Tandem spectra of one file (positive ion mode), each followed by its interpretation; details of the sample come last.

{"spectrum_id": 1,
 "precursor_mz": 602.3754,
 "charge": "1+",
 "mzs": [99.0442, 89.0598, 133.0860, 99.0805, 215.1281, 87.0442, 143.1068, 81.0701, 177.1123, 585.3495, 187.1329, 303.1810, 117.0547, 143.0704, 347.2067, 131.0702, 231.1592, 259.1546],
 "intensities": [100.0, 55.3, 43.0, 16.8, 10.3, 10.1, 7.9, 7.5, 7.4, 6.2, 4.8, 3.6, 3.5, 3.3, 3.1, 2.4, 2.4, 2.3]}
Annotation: Likely formula C27H52O13 ([M+NH4]+, ion C27H56NO13+). tR 409 s.
Peak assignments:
- 585.3495 = C27H53O13+ (NH3 lost)
- 215.1281 = C11H19O4+
- 187.1329 = C10H19O3+
- 177.1123 = C8H17O4+
- 143.1068 = C8H15O2+
- 99.0805 = C6H11O+
- 99.0442 = C5H7O2+
- 89.0598 = C4H9O2+
- 87.0442 = C4H7O2+
- 81.0701 = C6H9+

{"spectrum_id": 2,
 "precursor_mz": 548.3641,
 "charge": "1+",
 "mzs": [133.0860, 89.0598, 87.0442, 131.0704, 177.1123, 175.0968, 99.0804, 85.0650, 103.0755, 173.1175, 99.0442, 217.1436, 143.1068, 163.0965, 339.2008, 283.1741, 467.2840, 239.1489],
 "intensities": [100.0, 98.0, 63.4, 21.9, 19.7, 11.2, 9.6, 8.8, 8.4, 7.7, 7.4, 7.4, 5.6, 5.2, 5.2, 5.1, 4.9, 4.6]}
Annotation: Likely formula C24H50O12 ([M+NH4]+, ion C24H54NO12+). tR 368 s.
Peak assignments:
- 239.1489 = C10H23O6+
- 217.1436 = C11H21O4+
- 177.1123 = C8H17O4+
- 175.0968 = C8H15O4+
- 173.1175 = C9H17O3+
- 163.0965 = C7H15O4+
- 143.1068 = C8H15O2+
- 131.0704 = C6H11O3+
- 103.0755 = C5H11O2+
- 99.0804 = C6H11O+
- 99.0442 = C5H7O2+
- 89.0598 = C4H9O2+
- 87.0442 = C4H7O2+
- 85.0650 = C5H9O+
Candidates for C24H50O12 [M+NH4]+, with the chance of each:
- CCOCCOCCOCCOCCOCCOCCOCCOCCOCCOCCOCCO (in silico) (0.13)
- none of these (0.87)

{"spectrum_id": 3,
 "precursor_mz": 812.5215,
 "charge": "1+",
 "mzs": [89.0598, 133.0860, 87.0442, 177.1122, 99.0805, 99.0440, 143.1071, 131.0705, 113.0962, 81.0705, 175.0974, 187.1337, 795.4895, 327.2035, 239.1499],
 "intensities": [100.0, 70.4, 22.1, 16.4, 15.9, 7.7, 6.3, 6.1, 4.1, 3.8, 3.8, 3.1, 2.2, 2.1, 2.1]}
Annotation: Likely formula C36H74O18 ([M+NH4]+, ion C36H78NO18+). Likely class: Organooxygen compounds. tR 358 s.
Peak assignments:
- 177.1122 = C8H17O4+
- 143.1071 = C8H15O2+
- 131.0705 = C6H11O3+
- 113.0962 = C7H13O+
- 99.0805 = C6H11O+
- 99.0440 = C5H7O2+
- 89.0598 = C4H9O2+
- 87.0442 = C4H7O2+
Candidates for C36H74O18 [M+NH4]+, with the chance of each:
- CCC(COCCOCCOCCOCCOCCO)(COCCOCCOCCOCCOCCO)COCCOCCOCCOCCOCCO (0.30)
- CCC(COCCOCCOCCOCCO)(COCCOCCOCCOCCO)COCCOCCOCCOCCOCCOCCOCCO (in silico) (0.05)
- CCC(CO)(COCCOCCOCCOCCOCCOCCOCCO)COCCOCCOCCOCCOCCOCCOCCOCCO (in silico) (0.04)
- none of these (0.61)

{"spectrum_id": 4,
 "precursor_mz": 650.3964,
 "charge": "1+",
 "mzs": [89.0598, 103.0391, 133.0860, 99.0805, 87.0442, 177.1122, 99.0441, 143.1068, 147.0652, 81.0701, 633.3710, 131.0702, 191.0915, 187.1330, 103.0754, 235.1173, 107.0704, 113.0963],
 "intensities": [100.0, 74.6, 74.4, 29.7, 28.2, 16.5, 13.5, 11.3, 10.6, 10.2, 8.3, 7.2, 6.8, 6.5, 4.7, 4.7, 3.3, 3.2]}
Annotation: Likely formula C28H56O15 ([M+NH4]+, ion C28H60NO15+). tR 340 s.
Peak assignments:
- 633.3710 = C28H57O15+ (NH3 lost)
- 235.1173 = C10H19O6+
- 191.0915 = C8H15O5+
- 187.1330 = C10H19O3+
- 177.1122 = C8H17O4+
- 147.0652 = C6H11O4+
- 143.1068 = C8H15O2+
- 131.0702 = C6H11O3+
- 103.0754 = C5H11O2+
- 103.0391 = C4H7O3+
- 99.0805 = C6H11O+
- 99.0441 = C5H7O2+
- 89.0598 = C4H9O2+
- 87.0442 = C4H7O2+
- 81.0701 = C6H9+

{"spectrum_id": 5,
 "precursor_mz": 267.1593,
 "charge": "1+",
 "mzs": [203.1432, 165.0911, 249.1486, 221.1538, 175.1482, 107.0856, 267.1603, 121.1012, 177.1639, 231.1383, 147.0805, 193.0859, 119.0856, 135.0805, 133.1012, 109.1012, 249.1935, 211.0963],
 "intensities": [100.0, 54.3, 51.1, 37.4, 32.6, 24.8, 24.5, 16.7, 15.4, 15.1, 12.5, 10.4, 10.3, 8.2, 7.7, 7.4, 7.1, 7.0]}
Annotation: The ion is C15H23O4+. Likely class: Prenol lipids. tR 365 s.
Peak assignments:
- 267.1603 = C15H23O4+ (precursor)
- 249.1486 = C15H21O3+ (H2O lost)
- 231.1383 = C15H19O2+ (2 H2O lost)
- 221.1538 = C14H21O2+ (CH2O2 lost)
- 211.0963 = C11H15O4+ (C4H8 lost)
- 203.1432 = C14H19O+ (CH2O2 + H2O lost)
- 193.0859 = C11H13O3+ (C4H10O lost)
- 177.1639 = C13H21+ (C2H2O4 lost)
- 175.1482 = C13H19+ (C2H4O4 lost)
- 165.0911 = C10H13O2+ (C5H10O2 lost)
- 147.0805 = C10H11O+ (C5H12O3 lost)
- 135.0805 = C9H11O+ (C6H12O3 lost)
- 121.1012 = C9H13+ (C6H10O4 lost)
- 119.0856 = C9H11+ (C6H12O4 lost)
- 109.1012 = C8H13+ (C7H10O4 lost)
- 107.0856 = C8H11+ (C7H12O4 lost)

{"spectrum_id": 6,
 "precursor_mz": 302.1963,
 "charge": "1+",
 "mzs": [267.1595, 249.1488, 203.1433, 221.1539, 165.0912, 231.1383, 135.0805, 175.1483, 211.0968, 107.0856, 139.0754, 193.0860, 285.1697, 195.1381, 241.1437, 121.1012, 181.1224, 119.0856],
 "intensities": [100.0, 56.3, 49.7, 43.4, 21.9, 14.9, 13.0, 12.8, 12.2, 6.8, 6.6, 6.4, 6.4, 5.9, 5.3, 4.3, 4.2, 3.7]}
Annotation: The ion is C15H28NO5+. tR 347 s.
Peak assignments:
- 285.1697 = C15H25O5+ (NH3 lost)
- 267.1595 = C15H23O4+ (H2O + NH3 lost)
- 249.1488 = C15H21O3+ (2 H2O + NH3 lost)
- 241.1437 = C13H21O4+ (C2H7NO lost)
- 231.1383 = C15H19O2+ (H9NO3 lost)
- 221.1539 = C14H21O2+ (CH7NO3 lost)
- 203.1433 = C14H19O+ (CH9NO4 lost)
- 195.1381 = C12H19O2+ (C3H9NO3 lost)
- 181.1224 = C11H17O2+ (C4H11NO3 lost)
- 175.1483 = C13H19+ (C2H9NO5 lost)
- 165.0912 = C10H13O2+ (C5H15NO3 lost)
- 139.0754 = C8H11O2+ (C7H17NO3 lost)
- 135.0805 = C9H11O+ (C6H17NO4 lost)
- 121.1012 = C9H13+ (C6H15NO5 lost)
- 107.0856 = C8H11+ (C7H17NO5 lost)

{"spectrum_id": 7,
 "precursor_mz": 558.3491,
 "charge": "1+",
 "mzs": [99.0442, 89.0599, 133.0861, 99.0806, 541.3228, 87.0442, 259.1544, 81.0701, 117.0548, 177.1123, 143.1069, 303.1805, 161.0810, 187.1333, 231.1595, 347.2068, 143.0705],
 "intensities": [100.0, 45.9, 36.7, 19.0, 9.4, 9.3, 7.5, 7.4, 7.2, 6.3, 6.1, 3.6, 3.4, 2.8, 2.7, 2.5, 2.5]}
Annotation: Likely formula C25H48O12 ([M+NH4]+, ion C25H52NO12+). tR 398 s.
Peak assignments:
- 541.3228 = C25H49O12+ (NH3 lost)
- 259.1544 = C13H23O5+
- 177.1123 = C8H17O4+
- 143.1069 = C8H15O2+
- 117.0548 = C5H9O3+
- 99.0806 = C6H11O+
- 99.0442 = C5H7O2+
- 89.0599 = C4H9O2+
- 87.0442 = C4H7O2+
- 81.0701 = C6H9+

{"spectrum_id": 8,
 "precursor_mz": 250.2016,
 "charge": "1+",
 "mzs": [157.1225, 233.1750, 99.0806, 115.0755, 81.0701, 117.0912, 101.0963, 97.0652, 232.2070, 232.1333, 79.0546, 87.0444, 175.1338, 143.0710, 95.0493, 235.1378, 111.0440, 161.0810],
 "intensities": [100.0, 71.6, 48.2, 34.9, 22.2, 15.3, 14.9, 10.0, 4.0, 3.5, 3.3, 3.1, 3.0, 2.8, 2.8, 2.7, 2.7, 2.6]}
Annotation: Likely formula C12H24O4 ([M+NH4]+, ion C12H28NO4+). tR 388 s.
Peak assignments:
- 233.1750 = C12H25O4+ (NH3 lost)
- 157.1225 = C9H17O2+ (C3H11NO2 lost)
- 117.0912 = C6H13O2+ (C6H15NO2 lost)
- 115.0755 = C6H11O2+ (C6H17NO2 lost)
- 101.0963 = C6H13O+ (C6H15NO3 lost)
- 99.0806 = C6H11O+ (C6H17NO3 lost)
- 97.0652 = C6H9O+ (C6H19NO3 lost)
- 81.0701 = C6H9+ (C6H19NO4 lost)

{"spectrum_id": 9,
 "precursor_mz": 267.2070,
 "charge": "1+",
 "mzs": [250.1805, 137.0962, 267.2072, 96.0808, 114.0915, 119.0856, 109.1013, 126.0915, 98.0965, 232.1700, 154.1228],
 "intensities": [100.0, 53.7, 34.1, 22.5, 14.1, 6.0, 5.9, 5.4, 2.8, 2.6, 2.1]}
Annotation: The ion is C15H27N2O2+. tR 402 s.
Peak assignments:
- 267.2072 = C15H27N2O2+ (precursor)
- 250.1805 = C15H24NO2+ (NH3 lost)
- 137.0962 = C9H13O+ (C6H14N2O lost)
- 126.0915 = C7H12NO+ (C8H15NO lost)
- 119.0856 = C9H11+ (C6H16N2O2 lost)
- 114.0915 = C6H12NO+ (C9H15NO lost)
- 109.1013 = C8H13+ (C7H14N2O2 lost)
- 96.0808 = C6H10N+ (C9H17NO2 lost)

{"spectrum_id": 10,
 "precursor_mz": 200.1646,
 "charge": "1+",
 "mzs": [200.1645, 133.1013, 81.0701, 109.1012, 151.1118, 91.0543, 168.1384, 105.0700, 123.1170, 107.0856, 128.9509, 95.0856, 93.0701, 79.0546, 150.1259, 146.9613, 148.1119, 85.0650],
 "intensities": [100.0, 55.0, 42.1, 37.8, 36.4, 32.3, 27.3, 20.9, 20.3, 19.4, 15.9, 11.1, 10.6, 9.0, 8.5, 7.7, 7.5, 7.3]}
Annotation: The ion is C11H22NO2+. tR 411 s.
Peak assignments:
- 200.1645 = C11H22NO2+ (precursor)
- 168.1384 = C10H18NO+ (CH4O lost)
- 151.1118 = C10H15O+ (CH7NO lost)
- 148.1119 = C10H14N+ (CH8O2 lost)
- 123.1170 = C9H15+ (C2H7NO2 lost)
- 109.1012 = C8H13+ (C3H9NO2 lost)
- 107.0856 = C8H11+ (C3H11NO2 lost)
- 105.0700 = C8H9+ (C3H13NO2 lost)
- 95.0856 = C7H11+ (C4H11NO2 lost)
- 93.0701 = C7H9+ (C4H13NO2 lost)
- 91.0543 = C7H7+ (C4H15NO2 lost)
- 85.0650 = C5H9O+ (C6H13NO lost)
- 81.0701 = C6H9+ (C5H13NO2 lost)
- 79.0546 = C6H7+ (C5H15NO2 lost)

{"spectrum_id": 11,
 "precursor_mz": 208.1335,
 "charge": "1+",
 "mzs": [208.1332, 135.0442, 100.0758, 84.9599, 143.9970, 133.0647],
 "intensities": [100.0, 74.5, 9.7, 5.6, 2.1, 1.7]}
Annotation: The ion is C12H18NO2+. tR 405 s.
Peak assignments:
- 208.1332 = C12H18NO2+ (precursor)
- 135.0442 = C8H7O2+ (C4H11N lost)
- 100.0758 = C5H10NO+ (C7H8O lost)

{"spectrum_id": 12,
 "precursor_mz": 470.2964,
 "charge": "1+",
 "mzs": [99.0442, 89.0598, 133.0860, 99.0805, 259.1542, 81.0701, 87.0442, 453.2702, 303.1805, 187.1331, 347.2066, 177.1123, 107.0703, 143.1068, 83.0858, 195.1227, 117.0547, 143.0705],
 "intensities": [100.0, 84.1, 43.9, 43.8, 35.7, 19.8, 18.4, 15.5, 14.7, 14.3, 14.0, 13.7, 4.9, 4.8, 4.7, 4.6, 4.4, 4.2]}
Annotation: Likely formula C21H40O10 ([M+NH4]+, ion C21H44NO10+). tR 384 s.
Peak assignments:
- 453.2702 = C21H41O10+ (NH3 lost)
- 195.1227 = C8H19O5+
- 187.1331 = C10H19O3+
- 177.1123 = C8H17O4+
- 143.1068 = C8H15O2+
- 143.0705 = C7H11O3+
- 117.0547 = C5H9O3+
- 107.0703 = C4H11O3+
- 99.0805 = C6H11O+
- 99.0442 = C5H7O2+
- 89.0598 = C4H9O2+
- 87.0442 = C4H7O2+
- 83.0858 = C6H11+
- 81.0701 = C6H9+

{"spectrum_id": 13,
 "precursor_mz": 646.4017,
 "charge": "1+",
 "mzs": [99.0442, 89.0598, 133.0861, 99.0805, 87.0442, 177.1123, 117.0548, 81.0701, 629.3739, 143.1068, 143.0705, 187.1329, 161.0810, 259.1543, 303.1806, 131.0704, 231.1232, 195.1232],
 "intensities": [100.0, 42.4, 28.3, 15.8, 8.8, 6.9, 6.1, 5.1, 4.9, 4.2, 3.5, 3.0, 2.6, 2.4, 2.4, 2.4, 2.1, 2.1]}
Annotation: Likely formula C29H56O14 ([M+NH4]+, ion C29H60NO14+). tR 409 s.
Peak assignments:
- 629.3739 = C29H57O14+ (NH3 lost)
- 177.1123 = C8H17O4+
- 143.1068 = C8H15O2+
- 117.0548 = C5H9O3+
- 99.0805 = C6H11O+
- 99.0442 = C5H7O2+
- 89.0598 = C4H9O2+
- 87.0442 = C4H7O2+
- 81.0701 = C6H9+
Candidates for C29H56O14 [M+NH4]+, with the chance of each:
- C#CCOCCOCCOCCOCCOCCOCCOCCOCCOCCOCCOCCOCCOCCO (0.21)
- none of these (0.79)

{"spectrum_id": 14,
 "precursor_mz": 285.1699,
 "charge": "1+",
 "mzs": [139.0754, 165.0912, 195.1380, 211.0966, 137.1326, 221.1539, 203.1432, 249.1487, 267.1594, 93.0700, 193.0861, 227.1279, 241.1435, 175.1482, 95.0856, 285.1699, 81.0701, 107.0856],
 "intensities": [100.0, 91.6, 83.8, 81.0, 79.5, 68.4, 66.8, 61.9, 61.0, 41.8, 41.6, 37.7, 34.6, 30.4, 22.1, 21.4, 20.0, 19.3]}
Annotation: The ion is C15H25O5+. tR 368 s.
Peak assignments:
- 285.1699 = C15H25O5+ (precursor)
- 267.1594 = C15H23O4+ (H2O lost)
- 249.1487 = C15H21O3+ (2 H2O lost)
- 241.1435 = C13H21O4+ (C2H4O lost)
- 227.1279 = C12H19O4+ (C3H6O lost)
- 221.1539 = C14H21O2+ (CH2O2 + H2O lost)
- 211.0966 = C11H15O4+ (C4H10O lost)
- 203.1432 = C14H19O+ (CH6O4 lost)
- 195.1380 = C12H19O2+ (C3H6O3 lost)
- 175.1482 = C13H19+ (C2H6O5 lost)
- 165.0912 = C10H13O2+ (C5H12O3 lost)
- 139.0754 = C8H11O2+ (C7H14O3 lost)
- 137.1326 = C10H17+ (C5H8O5 lost)
- 107.0856 = C8H11+ (C7H14O5 lost)
- 95.0856 = C7H11+ (C8H14O5 lost)
- 93.0700 = C7H9+ (C8H16O5 lost)
- 81.0701 = C6H9+

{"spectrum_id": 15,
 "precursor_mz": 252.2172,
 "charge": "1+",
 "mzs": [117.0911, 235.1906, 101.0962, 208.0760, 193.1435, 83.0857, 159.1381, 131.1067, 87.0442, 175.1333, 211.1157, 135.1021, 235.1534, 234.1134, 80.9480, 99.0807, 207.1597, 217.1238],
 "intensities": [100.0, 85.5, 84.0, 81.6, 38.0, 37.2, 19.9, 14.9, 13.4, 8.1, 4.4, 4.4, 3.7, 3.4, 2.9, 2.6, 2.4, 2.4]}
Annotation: Likely formula C12H26O4 ([M+NH4]+, ion C12H30NO4+). tR 396 s.
Peak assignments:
- 235.1906 = C12H27O4+ (NH3 lost)
- 193.1435 = C9H21O4+ (C3H9N lost)
- 175.1333 = C9H19O3+ (C3H11NO lost)
- 159.1381 = C9H19O2+ (C3H11NO2 lost)
- 135.1021 = C6H15O3+ (C6H15NO lost)
- 131.1067 = C7H15O2+ (C5H15NO2 lost)
- 117.0911 = C6H13O2+ (C6H17NO2 lost)
- 101.0962 = C6H13O+ (C6H17NO3 lost)
- 87.0442 = C4H7O2+ (C8H23NO2 lost)
- 83.0857 = C6H11+ (C6H19NO4 lost)

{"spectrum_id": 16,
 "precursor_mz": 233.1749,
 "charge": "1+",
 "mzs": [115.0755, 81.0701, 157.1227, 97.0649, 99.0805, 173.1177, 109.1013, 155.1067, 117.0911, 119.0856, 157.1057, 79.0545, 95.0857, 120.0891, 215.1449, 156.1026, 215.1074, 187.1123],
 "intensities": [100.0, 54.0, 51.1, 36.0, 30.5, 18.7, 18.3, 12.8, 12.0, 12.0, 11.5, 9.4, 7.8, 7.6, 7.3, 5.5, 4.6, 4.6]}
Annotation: The ion is C12H25O4+. tR 383 s.
Peak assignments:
- 173.1177 = C9H17O3+ (C3H8O lost)
- 157.1227 = C9H17O2+ (C3H8O2 lost)
- 155.1067 = C9H15O2+ (C3H10O2 lost)
- 119.0856 = C9H11+ (C3H14O4 lost)
- 117.0911 = C6H13O2+ (C6H12O2 lost)
- 115.0755 = C6H11O2+ (C6H14O2 lost)
- 109.1013 = C8H13+ (C4H12O4 lost)
- 99.0805 = C6H11O+ (C6H14O3 lost)
- 97.0649 = C6H9O+ (C6H16O3 lost)
- 95.0857 = C7H11+ (C5H14O4 lost)
- 81.0701 = C6H9+ (C6H16O4 lost)
- 79.0545 = C6H7+ (C6H18O4 lost)

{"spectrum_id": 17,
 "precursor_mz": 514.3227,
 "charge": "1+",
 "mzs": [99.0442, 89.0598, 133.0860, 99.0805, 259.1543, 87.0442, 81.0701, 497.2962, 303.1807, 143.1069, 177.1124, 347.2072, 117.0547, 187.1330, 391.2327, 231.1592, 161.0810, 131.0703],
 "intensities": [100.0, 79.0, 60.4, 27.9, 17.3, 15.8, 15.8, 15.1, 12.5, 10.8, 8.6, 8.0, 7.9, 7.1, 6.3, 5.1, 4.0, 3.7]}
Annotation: Likely formula C23H44O11 ([M+NH4]+, ion C23H48NO11+). tR 392 s.
Peak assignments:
- 497.2962 = C23H45O11+ (NH3 lost)
- 259.1543 = C13H23O5+
- 231.1592 = C12H23O4+
- 187.1330 = C10H19O3+
- 177.1124 = C8H17O4+
- 143.1069 = C8H15O2+
- 117.0547 = C5H9O3+
- 99.0805 = C6H11O+
- 99.0442 = C5H7O2+
- 89.0598 = C4H9O2+
- 87.0442 = C4H7O2+
- 81.0701 = C6H9+

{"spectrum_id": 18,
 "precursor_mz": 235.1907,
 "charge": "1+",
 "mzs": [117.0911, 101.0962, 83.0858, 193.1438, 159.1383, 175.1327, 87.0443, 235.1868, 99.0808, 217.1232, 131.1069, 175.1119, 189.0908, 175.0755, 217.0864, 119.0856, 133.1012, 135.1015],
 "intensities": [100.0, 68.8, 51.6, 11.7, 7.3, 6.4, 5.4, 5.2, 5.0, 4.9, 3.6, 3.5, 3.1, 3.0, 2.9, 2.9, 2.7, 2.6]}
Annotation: Likely formula C12H26O4 ([M+H]+, ion C12H27O4+). tR 393 s.
Peak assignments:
- 193.1438 = C9H21O4+ (C3H6 lost)
- 175.1327 = C9H19O3+ (C3H8O lost)
- 159.1383 = C9H19O2+ (C3H8O2 lost)
- 117.0911 = C6H13O2+ (C6H14O2 lost)
- 101.0962 = C6H13O+ (C6H14O3 lost)
- 99.0808 = C6H11O+ (C6H16O3 lost)
- 87.0443 = C4H7O2+ (C8H20O2 lost)
- 83.0858 = C6H11+ (C6H16O4 lost)

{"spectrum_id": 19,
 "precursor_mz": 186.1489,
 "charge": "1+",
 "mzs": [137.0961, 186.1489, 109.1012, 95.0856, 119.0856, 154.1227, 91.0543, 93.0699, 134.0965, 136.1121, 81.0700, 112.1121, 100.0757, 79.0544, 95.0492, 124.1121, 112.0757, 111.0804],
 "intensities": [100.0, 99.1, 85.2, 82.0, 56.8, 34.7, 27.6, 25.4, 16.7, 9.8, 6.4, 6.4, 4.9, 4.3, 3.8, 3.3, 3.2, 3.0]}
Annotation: The ion is C10H20NO2+. tR 350 s.
Peak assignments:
- 186.1489 = C10H20NO2+ (precursor)
- 154.1227 = C9H16NO+ (CH4O lost)
- 137.0961 = C9H13O+ (CH7NO lost)
- 136.1121 = C9H14N+ (CH6O2 lost)
- 134.0965 = C9H12N+ (CH8O2 lost)
- 119.0856 = C9H11+ (CH9NO2 lost)
- 112.1121 = C7H14N+ (C3H6O2 lost)
- 109.1012 = C8H13+ (C2H7NO2 lost)
- 100.0757 = C5H10NO+ (C5H10O lost)
- 95.0856 = C7H11+ (C3H9NO2 lost)
- 93.0699 = C7H9+ (C3H11NO2 lost)
- 91.0543 = C7H7+ (C3H13NO2 lost)
- 81.0700 = C6H9+ (C4H11NO2 lost)
- 79.0544 = C6H7+ (C4H13NO2 lost)

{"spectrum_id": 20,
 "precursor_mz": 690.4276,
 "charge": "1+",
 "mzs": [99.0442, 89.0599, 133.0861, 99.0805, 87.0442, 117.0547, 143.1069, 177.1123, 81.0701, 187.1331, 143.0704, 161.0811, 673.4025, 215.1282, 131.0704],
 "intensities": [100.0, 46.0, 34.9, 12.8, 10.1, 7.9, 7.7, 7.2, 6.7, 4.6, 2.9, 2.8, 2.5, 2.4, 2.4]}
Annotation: Likely formula C31H60O15 ([M+NH4]+, ion C31H64NO15+). tR 420 s.
Peak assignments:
- 187.1331 = C10H19O3+
- 177.1123 = C8H17O4+
- 143.1069 = C8H15O2+
- 117.0547 = C5H9O3+
- 99.0805 = C6H11O+
- 99.0442 = C5H7O2+
- 89.0599 = C4H9O2+
- 87.0442 = C4H7O2+
- 81.0701 = C6H9+
Candidates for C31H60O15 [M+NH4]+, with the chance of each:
- C#CCOCCOCCOCCOCCOCCOCCOCCOCCOCCOCCOCCOCCOCCOCCO (0.19)
- C=CC(=O)OCCOCCOCCOCCOCCOCCOCCOCCOCCOCCOCCOCCOCCOCC (0.06)
- none of these (0.75)

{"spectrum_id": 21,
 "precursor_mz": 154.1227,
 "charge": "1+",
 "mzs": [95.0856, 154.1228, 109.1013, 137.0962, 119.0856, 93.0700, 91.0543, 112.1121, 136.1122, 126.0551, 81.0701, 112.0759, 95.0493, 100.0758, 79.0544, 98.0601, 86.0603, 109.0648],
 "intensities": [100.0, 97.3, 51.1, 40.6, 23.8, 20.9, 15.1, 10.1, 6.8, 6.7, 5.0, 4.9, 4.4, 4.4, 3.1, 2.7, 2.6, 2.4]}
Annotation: The ion is C9H16NO+. tR 353 s.
Peak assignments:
- 154.1228 = C9H16NO+ (precursor)
- 137.0962 = C9H13O+ (NH3 lost)
- 136.1122 = C9H14N+ (H2O lost)
- 119.0856 = C9H11+ (H2O + NH3 lost)
- 112.1121 = C7H14N+ (C2H2O lost)
- 112.0759 = C6H10NO+ (C3H6 lost)
- 109.1013 = C8H13+ (CH3NO lost)
- 100.0758 = C5H10NO+ (C4H6 lost)
- 95.0856 = C7H11+ (C2H5NO lost)
- 95.0493 = C6H7O+ (C3H9N lost)
- 93.0700 = C7H9+ (C2H7NO lost)
- 91.0543 = C7H7+ (C2H9NO lost)
- 81.0701 = C6H9+ (C3H7NO lost)

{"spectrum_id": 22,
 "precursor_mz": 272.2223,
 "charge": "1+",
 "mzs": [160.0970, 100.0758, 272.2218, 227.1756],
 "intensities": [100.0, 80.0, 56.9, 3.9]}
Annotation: Likely formula C15H29NO3 ([M+H]+, ion C15H30NO3+). tR 420 s.
Peak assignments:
- 272.2218 = C15H30NO3+ (precursor)
- 160.0970 = C7H14NO3+ (C8H16 lost)
- 100.0758 = C5H10NO+ (C10H20O2 lost)
Candidates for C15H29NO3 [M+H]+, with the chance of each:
- CCCCCCC(C)OC(=O)CCN1CCOCC1 (in silico) (0.10)
- none of these (0.90)

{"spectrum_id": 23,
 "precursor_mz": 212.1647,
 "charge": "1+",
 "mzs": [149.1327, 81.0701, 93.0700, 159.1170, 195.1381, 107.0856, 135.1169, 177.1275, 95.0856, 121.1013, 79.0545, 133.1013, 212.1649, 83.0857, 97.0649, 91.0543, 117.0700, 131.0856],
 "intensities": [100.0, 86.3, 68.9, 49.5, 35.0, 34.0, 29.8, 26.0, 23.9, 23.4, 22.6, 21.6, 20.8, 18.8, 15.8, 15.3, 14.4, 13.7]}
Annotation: The ion is C12H22NO2+. tR 413 s.
Peak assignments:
- 212.1649 = C12H22NO2+ (precursor)
- 195.1381 = C12H19O2+ (NH3 lost)
- 177.1275 = C12H17O+ (H2O + NH3 lost)
- 159.1170 = C12H15+ (2 H2O + NH3 lost)
- 149.1327 = C11H17+ (CH5NO2 lost)
- 135.1169 = C10H15+ (C2H7NO2 lost)
- 131.0856 = C10H11+ (C2H11NO2 lost)
- 121.1013 = C9H13+ (C3H9NO2 lost)
- 117.0700 = C9H9+ (C3H13NO2 lost)
- 107.0856 = C8H11+ (C4H11NO2 lost)
- 97.0649 = C6H9O+ (C6H13NO lost)
- 95.0856 = C7H11+ (C5H11NO2 lost)
- 93.0700 = C7H9+ (C5H13NO2 lost)
- 91.0543 = C7H7+ (C5H15NO2 lost)
- 83.0857 = C6H11+ (C6H11NO2 lost)
- 81.0701 = C6H9+ (C6H13NO2 lost)
- 79.0545 = C6H7+ (C6H15NO2 lost)

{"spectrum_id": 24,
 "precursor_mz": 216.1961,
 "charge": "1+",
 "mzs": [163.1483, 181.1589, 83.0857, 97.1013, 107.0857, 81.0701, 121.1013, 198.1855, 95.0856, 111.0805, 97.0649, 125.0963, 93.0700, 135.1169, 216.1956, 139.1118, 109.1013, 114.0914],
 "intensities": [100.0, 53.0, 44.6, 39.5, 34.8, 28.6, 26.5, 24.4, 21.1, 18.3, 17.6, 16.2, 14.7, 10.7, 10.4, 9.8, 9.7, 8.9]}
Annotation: The ion is C12H26NO2+. tR 411 s.
Peak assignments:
- 216.1956 = C12H26NO2+ (precursor)
- 198.1855 = C12H24NO+ (H2O lost)
- 181.1589 = C12H21O+ (H2O + NH3 lost)
- 163.1483 = C12H19+ (2 H2O + NH3 lost)
- 139.1118 = C9H15O+ (C3H11NO lost)
- 135.1169 = C10H15+ (C2H11NO2 lost)
- 121.1013 = C9H13+ (C3H13NO2 lost)
- 114.0914 = C6H12NO+ (C6H14O lost)
- 111.0805 = C7H11O+ (C5H15NO lost)
- 109.1013 = C8H13+ (C4H13NO2 lost)
- 107.0857 = C8H11+ (C4H15NO2 lost)
- 97.1013 = C7H13+ (C5H13NO2 lost)
- 97.0649 = C6H9O+ (C6H17NO lost)
- 95.0856 = C7H11+ (C5H15NO2 lost)
- 93.0700 = C7H9+ (C5H17NO2 lost)
- 83.0857 = C6H11+ (C6H15NO2 lost)
- 81.0701 = C6H9+ (C6H17NO2 lost)

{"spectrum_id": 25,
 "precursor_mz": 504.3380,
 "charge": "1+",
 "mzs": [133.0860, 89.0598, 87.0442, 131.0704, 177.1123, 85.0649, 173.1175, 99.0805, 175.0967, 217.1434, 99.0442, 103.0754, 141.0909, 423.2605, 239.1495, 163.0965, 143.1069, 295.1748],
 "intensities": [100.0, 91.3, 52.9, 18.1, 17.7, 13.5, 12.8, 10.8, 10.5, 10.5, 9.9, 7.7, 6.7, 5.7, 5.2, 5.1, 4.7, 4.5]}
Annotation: Likely formula C22H46O11 ([M+NH4]+, ion C22H50NO11+). tR 358 s.
Peak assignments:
- 423.2605 = C20H39O9+ (C2H11NO2 lost)
- 239.1495 = C10H23O6+
- 217.1434 = C11H21O4+
- 177.1123 = C8H17O4+
- 175.0967 = C8H15O4+
- 173.1175 = C9H17O3+
- 163.0965 = C7H15O4+
- 143.1069 = C8H15O2+
- 141.0909 = C8H13O2+
- 131.0704 = C6H11O3+
- 103.0754 = C5H11O2+
- 99.0805 = C6H11O+
- 99.0442 = C5H7O2+
- 89.0598 = C4H9O2+
- 87.0442 = C4H7O2+
- 85.0649 = C5H9O+

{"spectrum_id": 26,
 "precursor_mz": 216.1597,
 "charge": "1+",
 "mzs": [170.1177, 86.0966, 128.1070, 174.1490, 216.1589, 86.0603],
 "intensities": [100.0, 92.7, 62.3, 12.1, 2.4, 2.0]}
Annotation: Best structure, with high confidence: Ethyl 3-(N-butylacetamido)propionate, CCCCN(CCC(=O)OCC)C(C)=O (C11H21NO3, [M+H]+). tR 421 s.
Peak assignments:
- 216.1589 = C11H22NO3+ (precursor)
- 174.1490 = C9H20NO2+ (C2H2O lost)
- 170.1177 = C9H16NO2+ (C2H6O lost)
- 128.1070 = C7H14NO+ (piece *CN(CCCC)C(C)=O)
- 86.0966 = C5H12N+ (C6H10O3 lost)
Candidates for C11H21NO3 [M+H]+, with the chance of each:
- Ethyl 3-(N-butylacetamido)propionate, CCCCN(CCC(=O)OCC)C(C)=O (0.96)
- none of these (0.04)

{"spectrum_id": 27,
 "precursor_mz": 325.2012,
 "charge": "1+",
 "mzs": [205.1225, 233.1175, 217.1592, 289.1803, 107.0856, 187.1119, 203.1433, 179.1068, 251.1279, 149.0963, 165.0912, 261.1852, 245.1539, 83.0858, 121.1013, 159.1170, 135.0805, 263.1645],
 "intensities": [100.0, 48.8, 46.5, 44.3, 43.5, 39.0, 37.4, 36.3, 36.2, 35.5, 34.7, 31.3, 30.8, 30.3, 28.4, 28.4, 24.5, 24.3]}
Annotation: The ion is C18H29O5+. tR 342 s.
Peak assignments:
- 289.1803 = C18H25O3+ (2 H2O lost)
- 263.1645 = C16H23O3+ (C2H6O2 lost)
- 261.1852 = C17H25O2+ (CH2O2 + H2O lost)
- 251.1279 = C14H19O4+ (C4H10O lost)
- 245.1539 = C16H21O2+ (C2H8O3 lost)
- 217.1592 = C15H21O+ (C3H8O4 lost)
- 205.1225 = C13H17O2+ (C5H12O3 lost)
- 203.1433 = C14H19O+ (C4H10O4 lost)
- 179.1068 = C11H15O2+ (C7H14O3 lost)
- 165.0912 = C10H13O2+ (C8H16O3 lost)
- 159.1170 = C12H15+ (C6H14O5 lost)
- 149.0963 = C10H13O+ (C8H16O4 lost)
- 135.0805 = C9H11O+ (C9H18O4 lost)
- 121.1013 = C9H13+
- 107.0856 = C8H11+
- 83.0858 = C6H11+

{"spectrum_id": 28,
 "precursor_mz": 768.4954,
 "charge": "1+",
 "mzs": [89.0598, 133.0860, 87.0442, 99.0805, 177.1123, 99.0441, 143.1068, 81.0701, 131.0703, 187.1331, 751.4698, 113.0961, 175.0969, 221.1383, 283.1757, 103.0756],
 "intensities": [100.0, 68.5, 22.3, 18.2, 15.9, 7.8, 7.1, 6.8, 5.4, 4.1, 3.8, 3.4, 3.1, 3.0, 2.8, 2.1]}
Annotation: Likely formula C34H70O17 ([M+NH4]+, ion C34H74NO17+). Likely class: Organooxygen compounds. tR 353 s.
Peak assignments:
- 187.1331 = C10H19O3+
- 177.1123 = C8H17O4+
- 143.1068 = C8H15O2+
- 131.0703 = C6H11O3+
- 99.0805 = C6H11O+
- 99.0441 = C5H7O2+
- 89.0598 = C4H9O2+
- 87.0442 = C4H7O2+
- 81.0701 = C6H9+
Candidates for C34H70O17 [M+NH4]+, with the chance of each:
- CCC(CO)(COCCOCCOCCOCCOCCOCCOCCO)COCCOCCOCCOCCOCCOCCOCCO (in silico) (0.07)
- CCC(COCCOCCOCCOCCO)(COCCOCCOCCOCCOCCO)COCCOCCOCCOCCOCCO (in silico) (0.04)
- none of these (0.89)

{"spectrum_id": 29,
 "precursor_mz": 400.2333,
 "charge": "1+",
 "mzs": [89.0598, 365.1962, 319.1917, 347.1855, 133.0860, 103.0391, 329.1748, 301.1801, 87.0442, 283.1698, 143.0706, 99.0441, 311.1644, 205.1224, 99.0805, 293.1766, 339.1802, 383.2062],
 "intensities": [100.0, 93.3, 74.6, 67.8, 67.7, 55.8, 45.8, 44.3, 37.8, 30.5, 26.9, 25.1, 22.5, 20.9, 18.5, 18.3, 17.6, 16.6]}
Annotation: Likely formula C20H30O7 ([M+NH4]+, ion C20H34NO7+). tR 359 s.
Peak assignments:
- 383.2062 = C20H31O7+ (NH3 lost)
- 365.1962 = C20H29O6+ (H2O + NH3 lost)
- 347.1855 = C20H27O5+ (2 H2O + NH3 lost)
- 339.1802 = C18H27O6+ (C2H7NO lost)
- 329.1748 = C20H25O4+ (H9NO3 lost)
- 319.1917 = C19H27O4+ (CH7NO3 lost)
- 311.1644 = C20H23O3+ (H11NO4 lost)
- 301.1801 = C19H25O3+ (CH9NO4 lost)
- 283.1698 = C19H23O2+ (CH11NO5 lost)
- 205.1224 = C13H17O2+ (C7H17NO5 lost)
- 143.0706 = C7H11O3+
- 103.0391 = C4H7O3+
- 99.0805 = C6H11O+
- 99.0441 = C5H7O2+
- 89.0598 = C4H9O2+
- 87.0442 = C4H7O2+

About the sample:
Source given for the study: environmental samples
MS platform: Q Exactive
Study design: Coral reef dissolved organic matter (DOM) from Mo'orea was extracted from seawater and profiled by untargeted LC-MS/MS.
Setting: coral reef, Mo'orea
Method: Q Exactive LC-MS/MS, PPL extract
Material: seawater DOM (PPL extract)
Data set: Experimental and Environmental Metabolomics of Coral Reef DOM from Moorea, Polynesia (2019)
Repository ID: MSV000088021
